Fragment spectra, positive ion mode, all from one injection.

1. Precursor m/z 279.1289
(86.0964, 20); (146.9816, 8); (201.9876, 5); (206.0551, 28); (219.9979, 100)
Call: Unassigned. Observed at 1.5 min.

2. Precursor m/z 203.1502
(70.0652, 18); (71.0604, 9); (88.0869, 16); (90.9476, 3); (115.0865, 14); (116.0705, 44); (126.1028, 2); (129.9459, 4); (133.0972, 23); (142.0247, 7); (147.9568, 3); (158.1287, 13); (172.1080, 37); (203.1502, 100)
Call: [M+H]+ of C8H18N4O2: Symmetric dimethylarginine, CN=C(NC)NCCCC(N)C(=O)O. Estimated probability 0.94. Observed at 2.1 min.
Candidates for C8H18N4O2 [M+H]+, with the chance of each: Symmetric dimethylarginine, CN=C(NC)NCCCC(N)C(=O)O 94%; other 6%

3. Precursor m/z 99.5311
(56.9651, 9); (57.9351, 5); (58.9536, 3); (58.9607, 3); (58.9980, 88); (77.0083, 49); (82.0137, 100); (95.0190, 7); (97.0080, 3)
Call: Not annotated. Observed at 1.2 min.

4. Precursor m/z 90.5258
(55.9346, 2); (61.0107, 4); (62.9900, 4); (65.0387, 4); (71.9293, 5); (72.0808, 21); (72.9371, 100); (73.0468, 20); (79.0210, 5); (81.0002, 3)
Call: Unassigned. Observed at 1.2 min.

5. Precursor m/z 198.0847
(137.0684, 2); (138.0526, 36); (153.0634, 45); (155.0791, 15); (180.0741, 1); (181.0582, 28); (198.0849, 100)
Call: [M+Na]+, C6H13N3O3, NC(=O)NCCCC(N)C(=O)O, Citrulline [level 2]. Observed at 1.6 min.

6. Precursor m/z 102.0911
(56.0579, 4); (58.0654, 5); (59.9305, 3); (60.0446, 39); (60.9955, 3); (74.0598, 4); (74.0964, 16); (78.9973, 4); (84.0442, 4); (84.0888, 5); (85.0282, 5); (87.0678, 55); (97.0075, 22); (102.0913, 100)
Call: The ion is C5H12NO+. Estimated probability 1.00. Observed at 0.0 min.

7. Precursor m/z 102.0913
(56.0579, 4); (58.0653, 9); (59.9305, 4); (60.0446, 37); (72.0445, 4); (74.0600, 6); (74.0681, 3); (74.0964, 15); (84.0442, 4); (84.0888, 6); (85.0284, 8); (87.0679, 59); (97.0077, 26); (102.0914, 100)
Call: The ion is C5H12NO+. Estimated probability 1.00. Observed at 0.5 min.

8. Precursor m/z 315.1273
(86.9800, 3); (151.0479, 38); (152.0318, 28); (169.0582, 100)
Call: The ion is C10H20N4NaO6+. Estimated probability 0.96. Observed at 1.6 min.

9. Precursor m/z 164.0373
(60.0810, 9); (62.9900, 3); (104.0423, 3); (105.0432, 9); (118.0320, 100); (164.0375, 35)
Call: The ion is C5H10NO3S+. Estimated probability 1.00. Observed at 1.7 min.
Candidates for C5H9NO3S [M+H]+, with the chance of each: 1-oxo-1,4-thiazinane-3-carboxylic acid, O=C(O)C1C[S+]([O-])CCN1 7%; 2-amino-4-formylsulfanylbutanoic acid, NC(CCSC=O)C(=O)O 5%; other 88%

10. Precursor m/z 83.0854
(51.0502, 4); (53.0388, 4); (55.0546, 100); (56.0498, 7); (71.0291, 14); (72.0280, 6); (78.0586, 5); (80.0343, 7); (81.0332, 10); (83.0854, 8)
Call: The ion is C6H11+. Estimated probability 1.00. Observed at 0.2 min.
Candidates for C6H12O [M+H-H2O]+, with the chance of each: 3-Hexen-1-ol, CCC=CCCO 23%; 1-hexen-3-ol, C=CC(O)CCC 8%; Cyclohexanol, OC1CCCCC1 6%; other 63%

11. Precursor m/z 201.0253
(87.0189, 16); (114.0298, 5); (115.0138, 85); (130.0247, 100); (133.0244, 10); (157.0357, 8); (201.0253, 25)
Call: C5H5N4O5+; most likely C5H4N4O5 as [M+H]+. No structure assigned. Estimated probability 0.87. Observed at 2.1 min.

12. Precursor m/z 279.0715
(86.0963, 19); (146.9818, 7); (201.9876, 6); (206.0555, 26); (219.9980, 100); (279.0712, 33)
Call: C7H17N2NaO6P+; most likely C7H17N2O6P as [M+Na]+. No structure assigned. Estimated probability 0.98. Observed at 1.6 min.
Candidates for C7H17N2O6P [M+Na]+, with the chance of each: C[N+](C)(C)CCOP(=O)([O-])OCC(=O)NO (in silico) 10%; other 90%

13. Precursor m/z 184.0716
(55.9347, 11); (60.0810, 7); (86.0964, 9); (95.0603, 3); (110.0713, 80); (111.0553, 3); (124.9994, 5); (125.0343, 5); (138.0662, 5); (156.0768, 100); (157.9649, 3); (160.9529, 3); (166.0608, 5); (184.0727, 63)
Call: The ion is C7H10N3O3+. Estimated probability 1.00. Observed at 2.0 min.

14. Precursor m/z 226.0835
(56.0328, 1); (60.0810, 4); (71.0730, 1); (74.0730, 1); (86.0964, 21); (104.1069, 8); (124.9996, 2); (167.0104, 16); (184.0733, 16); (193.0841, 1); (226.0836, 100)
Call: The ion is C7H17NO5P+. Estimated probability 0.97. Observed at 1.6 min.
Candidates for C7H17NO5P [M]+, with the chance of each: 2-[acetyloxy(hydroxy)phosphoryl]oxyethyl-trimethylazanium, CC(=O)OP(=O)(O)OCC[N+](C)(C)C 10%; 2-[hydroxy(2-oxoethoxy)phosphoryl]oxyethyl-trimethylazanium, C[N+](C)(C)CCOP(=O)(O)OCC=O 7%; other 83%

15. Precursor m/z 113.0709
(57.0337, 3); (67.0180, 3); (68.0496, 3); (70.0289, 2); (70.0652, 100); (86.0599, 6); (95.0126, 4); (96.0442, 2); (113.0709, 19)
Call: C5H9N2O+; most likely C5H8N2O as [M+H]+. No structure assigned. Estimated probability 0.97. Observed at 1.7 min.

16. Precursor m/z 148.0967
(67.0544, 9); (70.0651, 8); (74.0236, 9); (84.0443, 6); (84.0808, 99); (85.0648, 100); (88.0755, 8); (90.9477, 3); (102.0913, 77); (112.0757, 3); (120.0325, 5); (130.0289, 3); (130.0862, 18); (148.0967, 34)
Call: The ion is C6H14NO3+. Estimated probability 1.00. Observed at 2.0 min.

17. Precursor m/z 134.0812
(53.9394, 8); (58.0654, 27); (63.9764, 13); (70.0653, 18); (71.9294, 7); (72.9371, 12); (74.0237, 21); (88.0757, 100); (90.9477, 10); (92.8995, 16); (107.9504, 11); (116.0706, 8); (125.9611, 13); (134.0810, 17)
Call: C5H12NO3+; most likely C5H11NO3 as [M+H]+. No structure assigned. Estimated probability 0.99. Observed at 1.8 min.
Candidates for C5H11NO3 [M+H]+, with the chance of each: 2-Amino-4-hydroxy-3-methylbutanoic acid, CC(CO)C(N)C(=O)O 42%; other 58%

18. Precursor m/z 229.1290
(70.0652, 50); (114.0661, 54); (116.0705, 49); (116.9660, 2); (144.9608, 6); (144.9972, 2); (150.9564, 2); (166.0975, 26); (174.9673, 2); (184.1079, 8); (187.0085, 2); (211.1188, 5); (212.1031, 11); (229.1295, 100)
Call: N(delta)-(5-Methyl-4-oxo-2-imidazolin-2-yl)ornithine, C9H16N4O3, [M+H]+, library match (level 2). SMILES CC1N=C(NCCCC(N)C(=O)O)NC1=O Alternative with the same formula: Cc1[nH]c(NCCCC(N)C(=O)O)nc1O. Observed at 2.0 min.

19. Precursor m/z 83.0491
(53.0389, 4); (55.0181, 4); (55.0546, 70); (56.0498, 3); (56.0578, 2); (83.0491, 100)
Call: The ion is C5H7O+. Estimated probability 1.00. Observed at 2.1 min.

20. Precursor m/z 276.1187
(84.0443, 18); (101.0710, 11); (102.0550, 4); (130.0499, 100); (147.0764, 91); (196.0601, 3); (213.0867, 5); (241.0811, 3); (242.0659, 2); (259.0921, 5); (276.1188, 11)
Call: Level 2: gamma-Glutamylglutamine | C10H17N3O6 | [M+H]+ | OC(=O)C(CCC(=N)O)N=C(O)CCC(N)C(=O)O Could also be Glu-Gln (NC(=O)CCC(NC(=O)C(N)CCC(=O)O)C(=O)O). Observed at 1.9 min.

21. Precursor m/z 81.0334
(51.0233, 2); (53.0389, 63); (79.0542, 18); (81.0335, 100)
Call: The ion is C5H5O+. Estimated probability 1.00. Observed at 1.6 min.

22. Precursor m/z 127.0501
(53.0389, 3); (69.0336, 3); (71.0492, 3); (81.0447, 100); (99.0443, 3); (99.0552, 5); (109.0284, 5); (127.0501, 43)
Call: C5H7N2O2+; most likely C5H6N2O2 as [M+H]+. No structure assigned. Estimated probability 1.00. Observed at 1.9 min.
Candidates for C5H6N2O2 [M+H]+, with the chance of each: 4-imidazoleacetic acid, O=C(O)Cc1cnc[nH]1 38%; 4,5-dihydropyrimidine-4-carboxylic acid, O=C(O)C1CC=NC=N1 7%; other 55%

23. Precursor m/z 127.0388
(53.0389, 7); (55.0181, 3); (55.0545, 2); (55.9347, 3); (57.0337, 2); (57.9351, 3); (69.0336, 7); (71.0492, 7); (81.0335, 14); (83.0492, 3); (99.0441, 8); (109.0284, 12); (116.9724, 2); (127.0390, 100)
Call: The ion is C6H7O3+. Estimated probability 1.00. Observed at 2.0 min.

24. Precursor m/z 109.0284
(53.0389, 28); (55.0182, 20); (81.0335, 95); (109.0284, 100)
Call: The ion is C6H5O2+. Estimated probability 1.00. Observed at 1.6 min.

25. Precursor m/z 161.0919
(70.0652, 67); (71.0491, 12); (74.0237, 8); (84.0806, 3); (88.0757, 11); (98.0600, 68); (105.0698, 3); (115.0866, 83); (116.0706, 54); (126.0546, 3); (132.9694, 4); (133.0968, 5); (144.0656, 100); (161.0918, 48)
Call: The ion is C6H13N2O3+. Estimated probability 1.00. Observed at 1.6 min.
Candidates for C6H12N2O3 [M+H]+, with the chance of each: 2-amino-5-formamidopentanoic acid, NC(CCCNC=O)C(=O)O 26%; 5-amino-2-formamidopentanoic acid, NCCCC(NC=O)C(=O)O 5%; other 69%

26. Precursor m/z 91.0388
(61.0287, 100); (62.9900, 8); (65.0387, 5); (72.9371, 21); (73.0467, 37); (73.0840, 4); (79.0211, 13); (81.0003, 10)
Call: C3H7O3+; most likely C3H6O3 as [M+H]+. No structure assigned. Estimated probability 1.00. Observed at 1.6 min.
Candidates for C3H6O3 [M+H]+, with the chance of each: 3-hydroxypropionic acid, O=C(O)CCO 31%; Dihydroxyacetone, O=C(CO)CO 8%; other 61%

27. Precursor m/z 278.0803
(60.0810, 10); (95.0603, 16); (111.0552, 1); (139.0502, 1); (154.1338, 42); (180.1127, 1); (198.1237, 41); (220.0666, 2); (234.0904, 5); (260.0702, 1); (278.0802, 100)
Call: C9H16N3O5S+; most likely C9H16N3O5S as [M]+. No structure assigned. Estimated probability 0.90. Observed at 1.7 min.
Candidates, with the chance of each: C[N+](C)(C)C(Cc1cnc(S(=O)(=O)O)[nH]1)C(=O)[O-] as [M]+ 15%; C[N+](C)(C)C(Cc1cn(S(=O)(=O)O)cn1)C(=O)O as [M]+ (in silico) 9%; other 76%

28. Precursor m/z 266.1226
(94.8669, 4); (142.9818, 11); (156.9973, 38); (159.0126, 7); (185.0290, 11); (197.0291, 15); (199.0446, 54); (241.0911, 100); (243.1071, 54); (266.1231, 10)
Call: No annotation. Observed at 0.2 min.

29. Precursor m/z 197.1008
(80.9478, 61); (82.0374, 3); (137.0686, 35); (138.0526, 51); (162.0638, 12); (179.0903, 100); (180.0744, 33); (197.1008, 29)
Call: Putatively Arginine (C6H14N4O2, [M+Na]+): N=C(N)NCCCC(N)C(=O)O Isomers are not excluded. Observed at 1.5 min.

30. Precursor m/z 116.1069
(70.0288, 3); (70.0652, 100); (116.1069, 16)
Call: The ion is C6H14NO+. Estimated probability 1.00. Observed at 2.0 min.
Candidates for C6H14NO [M]+, with the chance of each: Acetonyltrimethylammonium, CC(=O)C[N+](C)(C)C 34%; other 66%

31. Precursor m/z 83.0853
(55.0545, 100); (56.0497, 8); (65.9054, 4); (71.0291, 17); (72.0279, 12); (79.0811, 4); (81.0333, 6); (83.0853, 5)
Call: The ion is C6H11+. Estimated probability 1.00. Observed at 0.9 min.
Candidates for C6H12O [M+H-H2O]+, with the chance of each: 3-Hexen-1-ol, CCC=CCCO 23%; 1-hexen-3-ol, C=CC(O)CCC 8%; Cyclohexanol, OC1CCCCC1 6%; other 63%

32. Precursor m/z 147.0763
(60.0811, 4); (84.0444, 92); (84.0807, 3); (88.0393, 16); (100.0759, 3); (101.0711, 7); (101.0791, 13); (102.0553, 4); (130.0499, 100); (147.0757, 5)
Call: C5H10N2O3, seen as [M+H]+. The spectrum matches Glutamine, NC(=O)CCC(N)C(=O)O (MSI level 2). A positional isomer or stereoisomer could give the same spectrum. Observed at 1.7 min.

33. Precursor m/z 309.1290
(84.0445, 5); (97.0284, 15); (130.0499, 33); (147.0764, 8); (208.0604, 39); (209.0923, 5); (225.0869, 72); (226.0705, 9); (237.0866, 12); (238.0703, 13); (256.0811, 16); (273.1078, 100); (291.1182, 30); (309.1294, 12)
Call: C11H21N2O8+; most likely C11H20N2O8 as [M+H]+. No structure assigned. Estimated probability 1.00. Observed at 1.7 min.
Candidates for C11H20N2O8 [M+H]+, with the chance of each: NC(=O)CCC(NCC(=O)C(O)C(O)C(O)CO)C(=O)O 45%; NC(=O)CCC(NC(C=O)C(O)C(O)C(O)CO)C(=O)O (in silico) 3%; other 52%

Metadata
Organism or sample type: Homo sapiens
Method: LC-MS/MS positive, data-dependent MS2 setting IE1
Material: plasma
Study: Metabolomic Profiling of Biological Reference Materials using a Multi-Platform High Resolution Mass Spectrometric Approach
Keywords: Metabolomics, Biofluid
